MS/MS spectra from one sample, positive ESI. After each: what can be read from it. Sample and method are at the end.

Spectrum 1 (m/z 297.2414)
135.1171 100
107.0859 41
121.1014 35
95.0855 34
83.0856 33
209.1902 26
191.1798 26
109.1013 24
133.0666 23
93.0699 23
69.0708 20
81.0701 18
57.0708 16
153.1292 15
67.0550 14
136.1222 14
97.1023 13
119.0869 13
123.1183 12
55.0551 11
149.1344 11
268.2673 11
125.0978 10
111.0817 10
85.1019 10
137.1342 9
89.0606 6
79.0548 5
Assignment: Ion formula C18H33O3+; adduct and structure open. RT 4.8 min.
Peaks:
- 55.0551 C4H7+
- 57.0708 C4H9+
- 67.0550 C5H7+
- 69.0708 C5H9+
- 79.0548 C6H7+
- 81.0701 C6H9+
- 83.0856 C6H11+
- 85.1019 C6H13+
- 93.0699 C7H9+
- 95.0855 C7H11+
- 97.1023 C7H13+
- 107.0859 C8H11+
- 109.1013 C8H13+
- 121.1014 C9H13+
- 135.1171 C10H15+
- 191.1798 C14H23+
- 209.1902 C14H25O+ (C4H8O2 lost)

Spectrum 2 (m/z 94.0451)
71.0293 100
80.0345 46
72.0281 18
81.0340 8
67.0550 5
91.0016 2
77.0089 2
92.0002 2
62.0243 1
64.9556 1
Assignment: Unknown. RT 4.7 min.

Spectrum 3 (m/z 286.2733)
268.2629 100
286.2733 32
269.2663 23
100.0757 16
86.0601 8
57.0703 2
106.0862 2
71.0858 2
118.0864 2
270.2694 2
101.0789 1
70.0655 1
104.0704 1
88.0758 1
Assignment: C17H36NO2+; most likely C17H35NO2 as [M+H]+. No structure assigned. RT 4.7 min.
Peaks:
- 86.0601 C4H8NO+
- 100.0757 C5H10NO+
- 268.2629 C17H34NO+ (H2O lost)
- 286.2733 C17H36NO2+ precursor

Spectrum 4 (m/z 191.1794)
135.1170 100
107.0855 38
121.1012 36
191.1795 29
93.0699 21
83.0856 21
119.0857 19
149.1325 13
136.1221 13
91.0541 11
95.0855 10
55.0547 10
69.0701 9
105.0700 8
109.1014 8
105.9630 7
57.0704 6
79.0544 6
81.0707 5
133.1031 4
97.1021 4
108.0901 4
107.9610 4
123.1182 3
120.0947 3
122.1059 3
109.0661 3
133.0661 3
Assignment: Ion formula C14H23+; adduct and structure open. May be an in-source fragment. RT 4.8 min.
Peaks:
- 55.0547 C4H7+
- 57.0704 C4H9+
- 69.0701 C5H9+
- 79.0544 C6H7+
- 81.0707 C6H9+
- 83.0856 C6H11+
- 91.0541 C7H7+
- 93.0699 C7H9+ (C7H14 lost)
- 95.0855 C7H11+ (C7H12 lost)
- 97.1021 C7H13+ (C7H10 lost)
- 105.0700 C8H9+ (C6H14 lost)
- 107.0855 C8H11+ (C6H12 lost)
- 109.1014 C8H13+ (C6H10 lost)
- 119.0857 C9H11+ (C5H12 lost)
- 121.1012 C9H13+ (C5H10 lost)
- 135.1170 C10H15+ (C4H8 lost)
- 149.1325 C11H17+ (C3H6 lost)
- 191.1795 C14H23+ precursor

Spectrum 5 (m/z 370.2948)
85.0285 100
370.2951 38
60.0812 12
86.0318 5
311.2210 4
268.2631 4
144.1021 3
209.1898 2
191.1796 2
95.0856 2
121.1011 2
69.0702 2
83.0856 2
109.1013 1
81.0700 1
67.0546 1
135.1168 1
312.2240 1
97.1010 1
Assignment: [M+H]+ of CAR 14:1, C21H39NO4 (rule-based lipid annotation). RT 4.8 min.
Peaks:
- 60.0812 C3H10N+
- 85.0285 C4H5O2+
- 311.2210 C18H31O4+ (C3H9N lost)
- 370.2951 C21H40NO4+ precursor

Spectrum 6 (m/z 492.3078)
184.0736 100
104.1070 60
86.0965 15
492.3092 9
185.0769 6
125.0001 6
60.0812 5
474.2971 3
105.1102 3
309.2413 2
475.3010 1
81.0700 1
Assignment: Lipid: LPC 16:2 (C24H46NO7P, [M+H]+). RT 4.9 min.
Peaks:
- 60.0812 C3H10N+
- 86.0965 C5H12N+
- 104.1070 C5H14NO+
- 125.0001 C2H6O4P+
- 184.0736 C5H15NO4P+
- 492.3092 C24H47NO7P+ precursor

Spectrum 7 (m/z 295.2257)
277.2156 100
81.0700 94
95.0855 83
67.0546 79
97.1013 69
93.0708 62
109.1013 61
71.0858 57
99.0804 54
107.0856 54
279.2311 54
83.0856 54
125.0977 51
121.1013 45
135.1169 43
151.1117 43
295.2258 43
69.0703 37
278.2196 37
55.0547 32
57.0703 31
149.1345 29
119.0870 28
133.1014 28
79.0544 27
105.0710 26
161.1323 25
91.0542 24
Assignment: Ion formula C18H31O3+; adduct and structure open. RT 4.9 min.
Peaks:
- 55.0547 C4H7+
- 57.0703 C4H9+
- 67.0546 C5H7+
- 69.0703 C5H9+
- 71.0858 C5H11+
- 79.0544 C6H7+
- 81.0700 C6H9+
- 83.0856 C6H11+
- 91.0542 C7H7+
- 93.0708 C7H9+
- 95.0855 C7H11+
- 97.1013 C7H13+
- 99.0804 C6H11O+
- 105.0710 C8H9+
- 107.0856 C8H11+
- 109.1013 C8H13+
- 121.1013 C9H13+
- 133.1014 C10H13+
- 135.1169 C10H15+
- 151.1117 C10H15O+
- 161.1323 C12H17+
- 277.2156 C18H29O2+ (H2O lost)
- 295.2258 C18H31O3+ precursor

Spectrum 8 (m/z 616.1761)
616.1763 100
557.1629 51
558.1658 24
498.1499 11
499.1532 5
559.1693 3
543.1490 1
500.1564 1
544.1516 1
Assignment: Unknown. RT 4.8 min.

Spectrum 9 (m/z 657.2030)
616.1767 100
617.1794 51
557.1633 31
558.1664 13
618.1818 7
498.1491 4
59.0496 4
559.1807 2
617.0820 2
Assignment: Unassigned. RT 4.9 min.

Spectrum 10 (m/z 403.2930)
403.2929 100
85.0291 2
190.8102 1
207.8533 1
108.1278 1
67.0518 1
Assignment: Unknown. RT 4.7 min.

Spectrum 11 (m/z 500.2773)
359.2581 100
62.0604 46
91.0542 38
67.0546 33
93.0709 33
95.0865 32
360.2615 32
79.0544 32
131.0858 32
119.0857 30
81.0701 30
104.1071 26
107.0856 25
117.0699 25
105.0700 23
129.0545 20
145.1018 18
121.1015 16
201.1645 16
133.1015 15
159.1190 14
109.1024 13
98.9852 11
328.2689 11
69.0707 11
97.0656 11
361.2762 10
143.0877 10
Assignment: Level 3: LPE 20:5 | C25H42NO7P | [M+H]+. RT 4.9 min.
Peaks:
- 62.0604 C2H8NO+
- 67.0546 C5H7+
- 69.0707 C5H9+
- 79.0544 C6H7+
- 81.0701 C6H9+
- 91.0542 C7H7+
- 93.0709 C7H9+
- 95.0865 C7H11+
- 97.0656 C6H9O+
- 98.9852 H4O4P+
- 105.0700 C8H9+
- 107.0856 C8H11+
- 117.0699 C9H9+
- 119.0857 C9H11+
- 121.1015 C9H13+
- 129.0545 C6H9O3+
- 131.0858 C10H11+
- 133.1015 C10H13+
- 145.1018 C11H13+
- 201.1645 C15H21+
- 359.2581 C23H35O3+
- 361.2762 C23H37O3+

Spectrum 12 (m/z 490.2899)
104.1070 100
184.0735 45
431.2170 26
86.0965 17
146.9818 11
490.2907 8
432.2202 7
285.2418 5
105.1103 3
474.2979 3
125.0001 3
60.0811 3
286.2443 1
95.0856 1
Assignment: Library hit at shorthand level: LPC 14:0 | C22H46NO7P | [M+Na]+. Compound class: lysophosphatidylcholine. RT 4.9 min.
Peaks:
- 60.0811 C3H10N+
- 86.0965 C5H12N+
- 95.0856 C7H11+
- 104.1070 C5H14NO+
- 146.9818 C2H5NaO4P+
- 285.2418 C17H33O3+
- 431.2170 C19H37NaO7P+ (C3H9N lost)
- 490.2907 C22H46NNaO7P+ precursor

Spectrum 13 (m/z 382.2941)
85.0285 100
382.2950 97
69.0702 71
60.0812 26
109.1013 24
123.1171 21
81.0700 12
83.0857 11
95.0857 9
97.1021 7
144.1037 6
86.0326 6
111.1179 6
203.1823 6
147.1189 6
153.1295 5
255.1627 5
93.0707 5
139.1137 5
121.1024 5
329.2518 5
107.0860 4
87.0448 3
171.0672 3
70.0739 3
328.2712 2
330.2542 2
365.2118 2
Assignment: Level 3: related to CAR 18:2, with -C3H6 (-42.0470 Da). Likely C22H39NO4, observed as [M+H]+. The link is tentative. RT 4.7 min.
Peaks:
- 60.0812 C3H10N+
- 69.0702 C5H9+
- 81.0700 C6H9+
- 83.0857 C6H11+
- 85.0285 C4H5O2+
- 95.0857 C7H11+
- 97.1021 C7H13+
- 109.1013 C8H13+
- 111.1179 C8H15+
- 121.1024 C9H13+
- 123.1171 C9H15+
- 382.2950 C22H40NO4+ precursor

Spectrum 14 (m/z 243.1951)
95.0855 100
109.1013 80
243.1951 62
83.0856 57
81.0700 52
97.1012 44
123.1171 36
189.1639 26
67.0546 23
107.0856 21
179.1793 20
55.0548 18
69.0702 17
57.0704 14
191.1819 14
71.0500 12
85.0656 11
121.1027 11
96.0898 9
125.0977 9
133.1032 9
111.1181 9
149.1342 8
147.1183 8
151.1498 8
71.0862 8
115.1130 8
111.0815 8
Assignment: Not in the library, but it fragments like FA 18:2;O offset by -54.0470 = -C4H6. Ion C14H27O3+, neutral C14H26O3. Treat the relationship as a lead only. RT 4.9 min.
Peaks:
- 55.0548 C4H7+
- 57.0704 C4H9+
- 67.0546 C5H7+
- 69.0702 C5H9+
- 71.0500 C4H7O+
- 71.0862 C5H11+
- 81.0700 C6H9+
- 83.0856 C6H11+
- 85.0656 C5H9O+
- 95.0855 C7H11+
- 97.1012 C7H13+
- 107.0856 C8H11+
- 109.1013 C8H13+
- 111.0815 C7H11O+
- 123.1171 C9H15+
- 189.1639 C14H21+ (3 H2O lost)
- 243.1951 C14H27O3+ precursor

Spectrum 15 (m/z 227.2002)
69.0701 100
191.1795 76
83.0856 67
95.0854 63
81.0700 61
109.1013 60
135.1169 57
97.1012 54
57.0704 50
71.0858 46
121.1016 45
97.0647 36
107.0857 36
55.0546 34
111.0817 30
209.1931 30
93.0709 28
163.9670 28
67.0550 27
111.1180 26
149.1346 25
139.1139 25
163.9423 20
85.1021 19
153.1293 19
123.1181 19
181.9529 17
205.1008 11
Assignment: Ion formula C14H27O2+; adduct and structure open. RT 4.7 min.
Peaks:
- 55.0546 C4H7+
- 57.0704 C4H9+
- 67.0550 C5H7+
- 69.0701 C5H9+
- 71.0858 C5H11+
- 81.0700 C6H9+
- 83.0856 C6H11+
- 85.1021 C6H13+
- 93.0709 C7H9+
- 95.0854 C7H11+
- 97.0647 C6H9O+
- 97.1012 C7H13+
- 107.0857 C8H11+
- 109.1013 C8H13+
- 111.1180 C8H15+
- 121.1016 C9H13+
- 191.1795 C14H23+ (2 H2O lost)

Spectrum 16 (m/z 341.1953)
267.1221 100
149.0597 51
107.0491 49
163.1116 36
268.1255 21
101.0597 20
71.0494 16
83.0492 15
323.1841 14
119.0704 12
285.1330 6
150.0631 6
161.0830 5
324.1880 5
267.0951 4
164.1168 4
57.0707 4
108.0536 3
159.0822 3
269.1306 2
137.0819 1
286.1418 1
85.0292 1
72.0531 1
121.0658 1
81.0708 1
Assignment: Ion formula C18H29O6+; adduct and structure open. Likely class: Benzene and substituted derivatives. RT 4.7 min.
Peaks:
- 71.0494 C4H7O+
- 83.0492 C5H7O+
- 101.0597 C5H9O2+
- 107.0491 C7H7O+
- 119.0704 C5H11O3+
- 149.0597 C9H9O2+
- 163.1116 C11H15O+
- 267.1221 C14H19O5+ (C4H10O lost)
- 285.1330 C14H21O6+ (C4H8 lost)
- 323.1841 C18H27O5+ (H2O lost)

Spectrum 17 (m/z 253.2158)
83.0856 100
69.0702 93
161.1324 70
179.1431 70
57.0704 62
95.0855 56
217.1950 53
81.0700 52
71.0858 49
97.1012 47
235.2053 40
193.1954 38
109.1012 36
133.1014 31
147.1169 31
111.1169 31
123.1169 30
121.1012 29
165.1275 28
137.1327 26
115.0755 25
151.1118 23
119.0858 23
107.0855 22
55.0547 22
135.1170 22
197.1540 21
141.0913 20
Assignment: Ion formula C16H29O2+; adduct and structure open. RT 4.7 min.
Peaks:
- 55.0547 C4H7+
- 57.0704 C4H9+
- 69.0702 C5H9+
- 71.0858 C5H11+
- 81.0700 C6H9+
- 83.0856 C6H11+
- 95.0855 C7H11+
- 97.1012 C7H13+
- 107.0855 C8H11+
- 109.1012 C8H13+
- 111.1169 C8H15+
- 115.0755 C6H11O2+
- 119.0858 C9H11+
- 121.1012 C9H13+
- 123.1169 C9H15+
- 133.1014 C10H13+
- 135.1170 C10H15+
- 137.1327 C10H17+
- 141.0913 C8H13O2+
- 151.1118 C10H15O+
- 165.1275 C11H17O+ (C5H12O lost)
- 179.1431 C12H19O+ (C4H10O lost)
- 193.1954 C14H25+ (C2H4O2 lost)
- 197.1540 C12H21O2+ (C4H8 lost)
- 217.1950 C16H25+ (2 H2O lost)
- 235.2053 C16H27O+ (H2O lost)

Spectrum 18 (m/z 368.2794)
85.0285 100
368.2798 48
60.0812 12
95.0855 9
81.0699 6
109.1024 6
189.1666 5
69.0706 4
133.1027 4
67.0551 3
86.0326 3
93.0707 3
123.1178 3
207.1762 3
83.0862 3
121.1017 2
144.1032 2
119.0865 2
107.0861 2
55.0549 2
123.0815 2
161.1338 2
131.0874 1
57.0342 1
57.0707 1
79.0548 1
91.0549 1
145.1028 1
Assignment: Ion formula C21H38NO4+; adduct and structure open. Likely class: Fatty Acyls. RT 4.7 min.
Peaks:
- 60.0812 C3H10N+
- 81.0699 C6H9+
- 85.0285 C4H5O2+
- 95.0855 C7H11+
- 368.2798 C21H38NO4+ precursor

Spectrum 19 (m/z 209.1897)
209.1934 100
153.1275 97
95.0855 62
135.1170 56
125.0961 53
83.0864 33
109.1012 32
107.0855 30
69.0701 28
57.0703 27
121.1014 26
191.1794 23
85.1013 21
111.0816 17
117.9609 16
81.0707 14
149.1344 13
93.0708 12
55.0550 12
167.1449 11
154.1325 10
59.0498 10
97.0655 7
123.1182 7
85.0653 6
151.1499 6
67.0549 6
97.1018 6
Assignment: No confident match or formula. RT 4.7 min.

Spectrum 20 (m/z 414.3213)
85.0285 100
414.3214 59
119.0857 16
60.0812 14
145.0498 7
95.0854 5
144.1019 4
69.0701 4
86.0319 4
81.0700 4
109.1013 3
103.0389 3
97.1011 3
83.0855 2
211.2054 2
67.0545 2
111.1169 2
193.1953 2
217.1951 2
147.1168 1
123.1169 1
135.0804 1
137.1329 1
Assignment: [M+H]+ of CAR 16:1;O, C23H43NO5 (rule-based lipid annotation). RT 4.8 min.
Peaks:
- 60.0812 C3H10N+
- 69.0701 C5H9+
- 85.0285 C4H5O2+
- 95.0854 C7H11+
- 119.0857 C9H11+
- 144.1019 C7H14NO2+
- 145.0498 C6H9O4+
- 414.3214 C23H44NO5+ precursor

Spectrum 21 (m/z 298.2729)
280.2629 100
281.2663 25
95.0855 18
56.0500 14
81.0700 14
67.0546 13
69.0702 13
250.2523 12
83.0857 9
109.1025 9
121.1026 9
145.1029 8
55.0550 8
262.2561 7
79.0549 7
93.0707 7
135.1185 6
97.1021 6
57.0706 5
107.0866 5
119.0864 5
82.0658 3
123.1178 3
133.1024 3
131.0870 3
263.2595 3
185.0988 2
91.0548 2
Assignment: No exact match. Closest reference: SPB 17:1;O2 ([M+H]+ 286.2741), shifted by +12.0000 (+C). Likely C18H35NO2, observed as [M+H]+. The link is tentative. RT 4.7 min.
Peaks:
- 55.0550 C4H7+
- 56.0500 C3H6N+
- 57.0706 C4H9+
- 67.0546 C5H7+
- 69.0702 C5H9+
- 79.0549 C6H7+
- 81.0700 C6H9+
- 82.0658 C5H8N+
- 83.0857 C6H11+
- 91.0548 C7H7+
- 93.0707 C7H9+
- 95.0855 C7H11+
- 97.1021 C7H13+
- 107.0866 C8H11+
- 119.0864 C9H11+
- 123.1178 C9H15+
- 250.2523 C17H32N+ (CH4O2 lost)
- 280.2629 C18H34NO+ (H2O lost)

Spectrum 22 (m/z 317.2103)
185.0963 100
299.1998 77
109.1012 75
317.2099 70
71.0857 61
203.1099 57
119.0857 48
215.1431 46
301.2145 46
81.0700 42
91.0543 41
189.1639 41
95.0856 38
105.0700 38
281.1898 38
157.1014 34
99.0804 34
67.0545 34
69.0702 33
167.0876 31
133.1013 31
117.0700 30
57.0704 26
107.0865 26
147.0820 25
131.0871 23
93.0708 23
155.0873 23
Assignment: Ion formula C20H29O3+; adduct and structure open. RT 4.8 min.
Peaks:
- 57.0704 C4H9+
- 67.0545 C5H7+
- 69.0702 C5H9+
- 71.0857 C5H11+
- 81.0700 C6H9+
- 91.0543 C7H7+
- 93.0708 C7H9+
- 95.0856 C7H11+
- 99.0804 C6H11O+
- 105.0700 C8H9+
- 107.0865 C8H11+
- 109.1012 C8H13+
- 117.0700 C9H9+
- 119.0857 C9H11+
- 133.1013 C10H13+
- 157.1014 C12H13+
- 185.0963 C13H13O+
- 189.1639 C14H21+
- 215.1431 C15H19O+
- 281.1898 C20H25O+ (2 H2O lost)
- 299.1998 C20H27O2+ (H2O lost)
- 317.2099 C20H29O3+ precursor

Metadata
Organism: Mus musculus
MS platform: Q-Exactive
Preparation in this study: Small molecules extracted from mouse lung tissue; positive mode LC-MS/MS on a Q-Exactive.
Material: lung tissue
Latitude and longitude as deposited: 32.84 N, 117.26 W
Medium: high-fat diet
Time: 4 weeks
Setting: On counter
Method: positive mode LC-MS/MS, Q-Exactive
Genotype: LDLR knockout
Treatment: air control
Dataset: Mouse Lung Tissue Extract
Accession: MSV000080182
